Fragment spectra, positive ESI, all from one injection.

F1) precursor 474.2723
{"peak_list": [[115.0872, 100, "C5H11N2O+"], [70.0660, 92, "C4H8N+"], [197.1292, 58, "C10H17N2O2+"], [136.0762, 49, "C8H10NO+"], [169.1341, 39, "C9H17N2O+"], [360.1929, 26, "C19H26N3O4+"], [233.1292, 25, "C13H17N2O2+"], [474.2722, 23, "C24H36N5O5+ (precursor)"], [261.1244, 18, "C14H17N2O3+"], [278.1508, 17, "C14H20N3O3+"], [72.0816, 13, "C4H10N+"], [375.2042, 6, "C19H27N4O4+ (C5H9NO lost)"], [98.0606, 5, "C5H8NO+"], [342.1823, 5, "C19H24N3O3+"], [126.0557, 4]]}
ID: Ion C24H36N5O5+, likely [M+H]+ of C24H35N5O5; structure open. Observed at 5.4 min.
Structure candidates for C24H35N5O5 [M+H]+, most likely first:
  CC(C)C(N)C(=O)N1CCCC1C(=O)NC(Cc1ccc(O)cc1)C(=O)N1CCCC1C(N)=O (in silico) (6%)
  CC(C)C(NC(=O)C1CCCN1C(=O)C(N)Cc1ccc(O)cc1)C(=O)N1CCCC1C(N)=O (4%)
  none of these (90%)

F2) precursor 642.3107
{"peak_list": [[212.1037, 100, "C9H14N3O3+"], [327.1674, 91], [70.0660, 68, "C4H8N+"], [86.0973, 39, "C5H12N+"], [642.3129, 18, "C27H44N7O11+ (precursor)"], [167.0820, 17, "C8H11N2O2+"], [184.1090, 16, "C8H14N3O2+"], [213.0877, 15, "C9H13N2O4+"], [514.2197, 11], [116.0710, 6, "C5H10NO2+"], [230.1142, 6, "C9H16N3O4+"], [310.1397, 6], [244.1298, 5, "C10H18N3O4+"], [147.0774, 4], [115.0870, 4], [400.3968, 3], [175.0728, 3]]}
ID: Ion C27H44N7O11+, likely [M+H]+ of C27H43N7O11; structure open. Class: Polypeptides. Observed at 6.3 min.

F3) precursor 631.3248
{"peak_list": [[631.3251, 100, "C26H47N8O8S+ (precursor)"], [70.0660, 43, "C4H8N+"], [255.1095, 36], [229.1553, 30, "C11H21N2O3+"], [272.1358, 28], [183.1246, 25, "C8H15N4O+"], [227.1144, 19], [518.2409, 16, "C20H36N7O7S+"], [112.0875, 13, "C5H10N3+"], [157.1088, 10, "C6H13N4O+"], [614.2992, 9, "C26H44N7O8S+ (NH3 lost)"], [213.0876, 9], [212.1035, 7, "C9H14N3O3+"], [140.0822, 7, "C6H10N3O+"], [403.1750, 5], [375.1815, 4], [60.0565, 4], [104.0534, 3, "C4H10NS+"]]}
ID: Ion C26H47N8O8S+, likely [M+H]+ of C26H46N8O8S; structure open. Class: Polypeptides. Observed at 6.4 min.
Structure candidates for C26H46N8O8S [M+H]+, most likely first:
  CSCCC(NC(=O)C(CC(=O)O)NC(=O)C(N)CCCNC(=N)N)C(=O)N1CCCC1C(=O)NC(CC(C)C)C(=O)O (in silico) (11%)
  none of these (89%)

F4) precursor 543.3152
{"peak_list": [[331.1620, 100, "C13H23N4O6+"], [70.0661, 60, "C4H8N+"], [212.1035, 45, "C9H14N3O3+"], [314.1348, 21, "C11H18N6O5+•"], [313.1509, 21], [216.0984, 20, "C8H14N3O4+"], [217.0824, 18, "C8H13N2O5+"], [86.0972, 17, "C5H12N+"], [234.1093, 12, "C8H16N3O5+"], [185.1655, 11, "C10H21N2O+"], [184.1087, 9, "C8H14N3O2+"], [283.1059, 8], [167.0821, 3], [213.1599, 3]]}
ID: Ion C24H43N6O8+, likely [M+H]+ of C24H42N6O8; structure open. Class: Polypeptides. Observed at 4.7 min.

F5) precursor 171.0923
{"peak_list": [[171.0923, 100, "C11H11N2+ (precursor)"], [144.0812, 33, "C10H10N+ (HCN lost)"], [154.0656, 14, "C11H8N+ (NH3 lost)"], [86.0972, 6], [156.0686, 5, "C10H8N2+•"], [89.0717, 4], [72.0452, 4], [102.9688, 3], [126.0919, 3], [69.0708, 2], [72.0816, 2], [169.0766, 2], [97.0656, 2], [143.1183, 2], [120.9792, 2], [98.0972, 2], [114.0920, 1]]}
ID: Composition C11H11N2+; not identified further. Observed at 4.9 min.

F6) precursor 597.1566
{"peak_list": [[163.0428, 100, "C6H11O3S+"], [145.0322, 37, "C6H9O2S+"], [61.0116, 25, "C2H5S+"], [75.0271, 12, "C3H7S+"], [97.0290, 12, "C5H5O2+"], [137.0461, 7], [103.0218, 6, "C4H7OS+"], [510.2350, 5]]}
ID: Composition C22H29N8O8S2+; not identified further. Observed at 5.2 min.
Structure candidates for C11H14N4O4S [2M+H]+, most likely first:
  5'-Methylthioinosine, CSCC1OC(n2cnc3c(=O)[nH]cnc32)C(O)C1O (30%)
  none of these (70%)

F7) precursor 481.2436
{"peak_list": [[481.2431, 100, "C24H34N4NaO5+ (precursor)"], [334.1747, 50, "C15H25N3NaO4+"], [237.1214, 22], [70.0659, 13, "C4H8N+"], [138.0528, 12, "C5H9NNaO2+"], [219.1109, 3, "C10H16N2NaO2+"], [196.9631, 3], [197.1291, 3, "C10H17N2O2+"], [140.0684, 2, "C5H11NNaO2+"], [382.1726, 2], [156.0768, 2, "C6H10N3O2+"], [247.8632, 2], [238.0603, 2, "C11H9N3NaO2+"], [314.0622, 2], [293.0363, 2], [251.2031, 2], [106.9001, 2], [140.8255, 2]]}
ID: Ion C24H34N4NaO5+, likely [M+Na]+ of C24H34N4O5; structure open. Class: Polypeptides. Observed at 6.6 min.
Structure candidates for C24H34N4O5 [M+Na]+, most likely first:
  CC(C)C(N)C(=O)N1CCCC1C(=O)N1CCCC1C(=O)NC(Cc1ccccc1)C(=O)O (in silico) (22%)
  none of these (78%)

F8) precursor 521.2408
{"peak_list": [[261.1241, 100, "C14H17N2O3+"], [70.0660, 28, "C4H8N+"], [136.0762, 20, "C8H10NO+"], [107.0497, 5, "C7H7O+"], [155.0822, 3], [233.1291, 3]]}
ID: Composition C28H33N4O6+; not identified further. Class: Carboxylic acids and derivatives. Observed at 5.1 min.

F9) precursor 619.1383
{"peak_list": [[159.0282, 100], [317.0817, 100], [359.0923, 94], [321.0636, 56], [335.0922, 52], [377.1027, 18], [299.0701, 10], [559.1866, 8], [70.0660, 5, "C4H8N+"]]}
ID: Composition C22H28N8NaO8S2+; not identified further. This ion alone may not settle the call. Observed at 5.2 min.

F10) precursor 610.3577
{"peak_list": [[301.1513, 100, "C12H21N4O5+"], [70.0660, 57, "C4H8N+"], [610.3578, 31, "C28H48N7O8+ (precursor)"], [226.1193, 30, "C10H16N3O3+"], [211.1447, 25, "C11H19N2O2+"], [183.1498, 17, "C10H19N2O+"], [72.0816, 14, "C4H10N+"], [284.1249, 14, "C12H18N3O5+"], [204.0988, 13, "C7H14N3O4+"], [186.0879, 10, "C7H12N3O3+"], [187.0721, 8, "C7H11N2O4+"], [115.0872, 8, "C5H11N2O+"], [198.1246, 7, "C9H16N3O2+"], [86.0971, 6, "C5H12N+"], [169.1340, 5, "C9H17N2O+"], [310.2131, 4], [400.2192, 4], [197.1290, 3]]}
ID: Ion C28H48N7O8+, likely [M+H]+ of C28H47N7O8; structure open. Class: Polypeptides. Observed at 6.3 min.

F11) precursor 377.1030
{"peak_list": [[317.0815, 100, "C20H13O4+ (C2H4O2 lost)"], [359.0922, 55, "C22H15O5+ (H2O lost)"], [335.0920, 45, "C20H15O5+ (C2H2O lost)"], [377.1027, 11, "C22H17O6+ (precursor)"], [299.0704, 10], [70.0660, 9], [335.0554, 6, "C19H11O6+ (C3H6 lost)"], [98.9760, 4], [230.1141, 3]]}
ID: Composition C22H17O6+; not identified further. Observed at 5.1 min.

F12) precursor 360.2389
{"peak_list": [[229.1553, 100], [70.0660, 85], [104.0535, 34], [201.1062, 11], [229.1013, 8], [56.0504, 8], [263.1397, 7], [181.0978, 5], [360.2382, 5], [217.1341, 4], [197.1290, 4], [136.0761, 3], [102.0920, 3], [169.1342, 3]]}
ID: Unassigned. Observed at 5.3 min.

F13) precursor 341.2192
{"peak_list": [[70.0660, 100, "C4H8N+"], [86.0972, 67, "C5H12N+"], [226.1190, 28, "C10H16N3O3+"], [169.1342, 27, "C9H17N2O+"], [244.1300, 16, "C10H18N3O4+ (C6H11N lost)"], [129.1026, 15, "C6H13N2O+"], [341.2188, 12, "C16H29N4O4+ (precursor)"], [197.1293, 12, "C10H17N2O2+"], [258.1454, 10, "C11H20N3O4+ (C5H9N lost)"], [84.0815, 9, "C5H10N+"], [115.0873, 9, "C5H11N2O+"], [147.1134, 7, "C6H15N2O2+"], [244.1663, 6, "C11H22N3O3+ (C5H7NO lost)"], [147.0767, 6, "C5H11N2O3+"], [84.0453, 6, "C4H6NO+"], [130.0867, 6, "C6H12NO2+"], [198.1246, 6, "C9H16N3O2+"], [257.1618, 5, "C11H21N4O3+ (C5H8O lost)"]]}
ID: Ion C16H29N4O4+, likely [M+H]+ of C16H28N4O4; structure open. Observed at 5.0 min.

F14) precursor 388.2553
{"peak_list": [[89.0605, 100, "C4H9O2+"], [133.0864, 68, "C6H13O3+"], [70.0660, 26], [371.2292, 24, "C16H35O9+ (NH3 lost)"], [177.1128, 18, "C8H17O4+"], [268.0145, 11], [86.0972, 6], [328.1270, 4], [84.0817, 4], [293.3545, 3], [250.1734, 3], [310.8955, 3]]}
ID: Composition C16H38NO9+; not identified further. Class: Organooxygen compounds. Observed at 6.6 min.

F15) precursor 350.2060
{"peak_list": [[350.2061, 100, "C16H29N3NaO4+ (precursor)"], [253.1529, 33, "C11H22N2NaO3+ (C5H7NO lost)"], [138.0531, 26, "C5H9NNaO2+"], [70.0660, 24, "C4H8N+"], [203.1035, 9, "C8H15N2O4+"], [237.1217, 6, "C10H18N2NaO3+"], [120.0813, 6, "C8H10N+"], [263.1399, 5, "C14H19N2O3+ (C2H10NNaO lost)"], [164.0684, 4, "C7H11NNaO2+"], [157.0977, 2, "C7H13N2O2+"], [217.1346, 2, "C13H17N2O+"], [86.0972, 2, "C5H12N+"], [328.1307, 2], [154.0845, 2, "C6H13NNaO2+"], [84.0816, 2, "C5H10N+"], [185.0929, 2, "C8H13N2O3+"], [140.0687, 1, "C5H11NNaO2+"], [192.1879, 1]]}
ID: Ion C16H29N3NaO4+, likely [M+Na]+ of C16H29N3O4; structure open. Observed at 5.1 min.
Structure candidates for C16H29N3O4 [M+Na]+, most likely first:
  Ile-Val-Pro, CCC(C)C(N)C(=O)NC(C(=O)N1CCCC1C(=O)O)C(C)C (8%)
  Leu-Val-Pro, CC(C)CC(N)C(=O)NC(C(=O)N1CCCC1C(=O)O)C(C)C (3%)
  none of these (89%)

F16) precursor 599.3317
{"peak_list": [[599.3318, 100, "C29H43N8O6+ (precursor)"], [70.0660, 17, "C4H8N+"], [141.1027, 15, "C7H13N2O+"], [439.2465, 14, "C23H31N6O3+"], [223.1194, 11], [183.1249, 9, "C8H15N4O+"], [181.0978, 9, "C9H13N2O2+"], [320.1737, 4, "C15H22N5O3+"], [217.1346, 4, "C13H17N2O+"], [502.2784, 4, "C24H36N7O5+ (C5H7NO lost)"], [180.0777, 4, "C8H10N3O2+"], [152.0821, 3, "C7H10N3O+"], [153.1029, 3, "C8H13N2O+"], [328.1663, 3, "C18H22N3O3+"], [470.1796, 3, "C21H24N7O6+"], [112.0875, 3, "C5H10N3+"], [157.0154, 2], [116.0712, 2, "C5H10NO2+"]]}
ID: Ion C29H43N8O6+, likely [M+H]+ of C29H42N8O6; structure open. Observed at 6.8 min.

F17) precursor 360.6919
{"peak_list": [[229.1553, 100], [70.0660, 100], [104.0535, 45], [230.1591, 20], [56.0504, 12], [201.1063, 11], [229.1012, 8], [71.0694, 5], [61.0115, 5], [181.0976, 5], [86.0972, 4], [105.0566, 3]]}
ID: Not annotated. Observed at 6.6 min.

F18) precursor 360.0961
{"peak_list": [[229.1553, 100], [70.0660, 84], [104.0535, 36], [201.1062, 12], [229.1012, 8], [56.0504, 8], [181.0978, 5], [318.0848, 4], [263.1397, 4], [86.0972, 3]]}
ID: Unassigned. Observed at 5.0 min.

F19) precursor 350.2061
{"peak_list": [[70.0660, 100, "C4H8N+"], [350.2059, 73, "C16H29N3NaO4+ (precursor)"], [157.0976, 45, "C7H13N2O2+"], [263.1397, 39, "C14H19N2O3+ (C2H10NNaO lost)"], [185.0928, 27, "C8H13N2O3+"], [237.1216, 26, "C10H18N2NaO3+"], [120.0813, 14, "C8H10N+"], [166.0870, 10, "C9H12NO2+"], [203.1030, 7, "C8H15N2O4+"], [86.0972, 6, "C5H12N+"], [116.0713, 5, "C5H10NO2+"], [219.1107, 4, "C10H16N2NaO2+"]]}
ID: Ion C16H29N3NaO4+, likely [M+Na]+ of C16H29N3O4; structure open. Observed at 5.7 min.
Structure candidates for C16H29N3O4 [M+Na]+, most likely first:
  Ile-Pro-Val, CCC(C)C(N)C(=O)N1CCCC1C(=O)NC(C(=O)O)C(C)C (8%)
  Diprotin B, CC(C)CC(NC(=O)C1CCCN1C(=O)C(N)C(C)C)C(=O)O (4%)
  CCC(C)C(NC(=O)C1CCCN1C(=O)C(N)C(C)C)C(=O)O (4%)
  none of these (84%)

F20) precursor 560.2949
{"peak_list": [[217.1188, 100, "C9H17N2O4+"], [70.0660, 91, "C4H8N+"], [245.1137, 60, "C10H17N2O5+"], [231.0982, 30, "C9H15N2O5+"], [141.1025, 19, "C7H13N2O+"], [120.0812, 18, "C8H10N+"], [169.0975, 17, "C8H13N2O2+"], [86.0971, 15, "C5H12N+"], [392.1834, 13, "C21H28O7+•"], [203.1031, 13, "C8H15N2O4+"], [316.1656, 7], [330.2033, 7, "C15H28N3O5+"], [344.1819, 7], [199.1082, 5, "C9H15N2O3+"]]}
ID: Ion C24H42N5O10+, likely [M+H]+ of C24H41N5O10; structure open. Class: Polypeptides. Observed at 5.8 min.
Structure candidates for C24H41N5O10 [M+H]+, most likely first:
  CCC(C)C(NC(=O)C(CCC(=O)O)NC(=O)C(N)C(C)O)C(=O)N1CCCC1C(=O)NC(C(=O)O)C(C)O (in silico) (9%)
  CC(C)CC(NC(=O)C(CCC(=O)O)NC(=O)C(N)C(C)O)C(=O)N1CCCC1C(=O)NC(C(=O)O)C(C)O (in silico) (5%)
  none of these (86%)

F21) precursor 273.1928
{"peak_list": [[273.1929, 100, "C12H25N4O3+ (precursor)"], [158.0928, 29, "C6H12N3O2+"], [175.1197, 25, "C6H15N4O2+ (C6H10O lost)"], [70.0660, 15, "C4H8N+"], [256.1664, 14, "C12H22N3O3+ (NH3 lost)"], [214.1445, 14, "C11H20NO3+ (CH5N3 lost)"], [116.0712, 13, "C5H10NO2+"], [255.1138, 10], [115.0873, 10, "C5H11N2O+"], [112.0876, 10, "C5H10N3+"], [237.1029, 6], [213.1604, 5, "C11H21N2O2+ (CH4N2O lost)"], [195.0924, 5], [114.1031, 4, "C5H12N3+"], [209.1080, 4], [113.0715, 4, "C5H9N2O+"], [60.0565, 2], [255.1826, 2, "C12H23N4O2+ (H2O lost)"]]}
ID: Ion C12H25N4O3+, likely [M+H]+ of C12H24N4O3; structure open. Class: Carboxylic acids and derivatives. Observed at 5.7 min.

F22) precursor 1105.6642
{"peak_list": [[244.1299, 100, "C10H18N3O4+"], [553.3362, 83], [147.0769, 20, "C5H11N2O3+"], [211.1448, 14, "C11H19N2O2+"], [183.1498, 9, "C10H19N2O+"], [227.1033, 5, "C10H15N2O4+"], [343.1985, 4], [310.2133, 4], [130.0506, 3]]}
ID: Composition C52H89N12O14+; not identified further. Observed at 6.2 min.

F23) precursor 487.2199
{"peak_list": [[227.1033, 100, "C10H15N2O4+"], [70.0660, 70, "C4H8N+"], [233.1290, 19, "C13H17N2O2+"], [261.1241, 8, "C14H17N2O3+"], [136.0761, 5, "C8H10NO+"]]}
ID: Composition C24H31N4O7+; not identified further. Observed at 5.4 min.

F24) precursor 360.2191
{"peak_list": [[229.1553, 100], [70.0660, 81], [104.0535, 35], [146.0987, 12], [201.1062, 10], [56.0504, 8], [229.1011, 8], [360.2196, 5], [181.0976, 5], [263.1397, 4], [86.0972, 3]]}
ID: No confident match or formula. Observed at 4.7 min.

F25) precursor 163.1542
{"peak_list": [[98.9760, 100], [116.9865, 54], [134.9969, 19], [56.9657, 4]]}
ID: No confident match or formula. Observed at 6.2 min.

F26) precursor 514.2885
{"peak_list": [[70.0660, 100, "C4H8N+"], [514.2888, 47, "C23H40N5O8+ (precursor)"], [415.2199, 43, "C18H31N4O7+ (C5H9NO lost)"], [155.0819, 37, "C7H11N2O2+"], [284.1248, 34, "C12H18N3O5+"], [197.1290, 23, "C10H17N2O2+"], [169.1341, 15, "C9H17N2O+"], [243.1347, 15, "C11H19N2O4+"], [383.1938, 14, "C17H27N4O6+"], [187.0720, 13, "C7H11N2O4+"], [72.0816, 12, "C4H10N+"], [86.0972, 9, "C5H12N+"], [302.1357, 7, "C12H20N3O6+"], [84.0815, 6, "C5H10N+"], [244.1658, 6, "C11H22N3O3+"], [229.1549, 3], [132.1025, 3], [256.1298, 3]]}
ID: Ion C23H40N5O8+, likely [M+H]+ of C23H39N5O8; structure open. Observed at 6.0 min.
Structure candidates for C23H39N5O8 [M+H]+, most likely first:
  CC(C)CC(NC(=O)C(CCC(=O)O)NC(=O)CNC(=O)C1CCCN1C(=O)C(N)C(C)C)C(=O)O (in silico) (9%)
  CCC(C)C(NC(=O)C(CCC(=O)O)NC(=O)CNC(=O)C1CCCN1C(=O)C(N)C(C)C)C(=O)O (in silico) (4%)
  none of these (87%)

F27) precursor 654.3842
{"peak_list": [[345.1778, 100, "C14H25N4O6+"], [70.0660, 63, "C4H8N+"], [226.1193, 51, "C10H16N3O3+"], [654.3845, 37, "C30H52N7O9+ (precursor)"], [211.1447, 25, "C11H19N2O2+"], [183.1499, 15, "C10H19N2O+"], [115.0872, 13, "C5H11N2O+"], [230.1142, 12, "C9H16N3O4+"], [327.1672, 12], [72.0816, 12, "C4H10N+"], [198.1244, 10, "C9H16N3O2+"], [328.1514, 9, "C14H22N3O6+"], [248.1250, 8, "C9H18N3O5+"], [231.0982, 7, "C9H15N2O5+"], [86.0971, 5, "C5H12N+"], [444.2463, 5, "C19H34N5O7+"], [169.1344, 4, "C9H17N2O+"], [213.0879, 4, "C9H13N2O4+"]]}
ID: Ion C30H52N7O9+, likely [M+H]+ of C30H51N7O9; structure open. Observed at 6.8 min.

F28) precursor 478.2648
{"peak_list": [[478.2649, 100, "C21H37N5NaO6+ (precursor)"], [365.1804, 64, "C15H26N4NaO5+"], [169.0590, 12, "C5H10N2NaO3+"], [348.1533, 10], [70.0660, 8, "C4H8N+"], [151.0482, 8, "C5H8N2NaO2+"], [152.0321, 7, "C5H7NNaO3+"], [219.1107, 6, "C10H16N2NaO2+"], [320.1582, 6, "C11H22N5O6+"], [237.1218, 5, "C10H18N2NaO3+"], [347.1691, 2], [319.1747, 2], [266.1114, 2]]}
ID: Ion C21H37N5NaO6+, likely [M+Na]+ of C21H37N5O6; structure open. Observed at 6.8 min.

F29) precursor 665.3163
{"peak_list": [[203.1033, 100, "C8H15N2O4+"], [229.1189, 60, "C10H17N2O4+"], [70.0660, 54, "C4H8N+"], [136.0762, 44, "C8H10NO+"], [300.1562, 32, "C13H22N3O5+"], [86.0972, 27, "C5H12N+"], [435.2246, 27], [463.2209, 16], [201.1243, 12, "C9H17N2O3+"], [347.1612, 10, "C18H23N2O5+"], [366.1678, 9, "C17H24N3O6+"], [207.1136, 6, "C11H15N2O2+"], [183.1139, 5, "C9H15N2O2+"], [350.1356, 4, "C16H20N3O6+"], [204.1390, 4], [430.5191, 3], [187.0724, 3], [513.0670, 3]]}
ID: Ion C30H45N6O11+, likely [M+H]+ of C30H44N6O11; structure open. Class: Polypeptides. Observed at 5.9 min.
Structure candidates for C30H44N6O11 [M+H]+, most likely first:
  CC(C)CC(N)C(=O)NC(CC(=O)O)C(=O)NC(C)C(=O)NC(Cc1ccc(O)cc1)C(=O)N1CCCC1C(=O)NC(CO)C(=O)O (in silico) (14%)
  none of these (86%)

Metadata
Organism: Pseudomonas putida
Instrument: Q Exactive
Preparation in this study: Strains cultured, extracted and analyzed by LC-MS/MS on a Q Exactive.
Run details: strain: NA-1
Title: Tiny Earth JGI strains Batch 1
Keywords: Tiny Earth, JGI, Antibiotic Discovery
MassIVE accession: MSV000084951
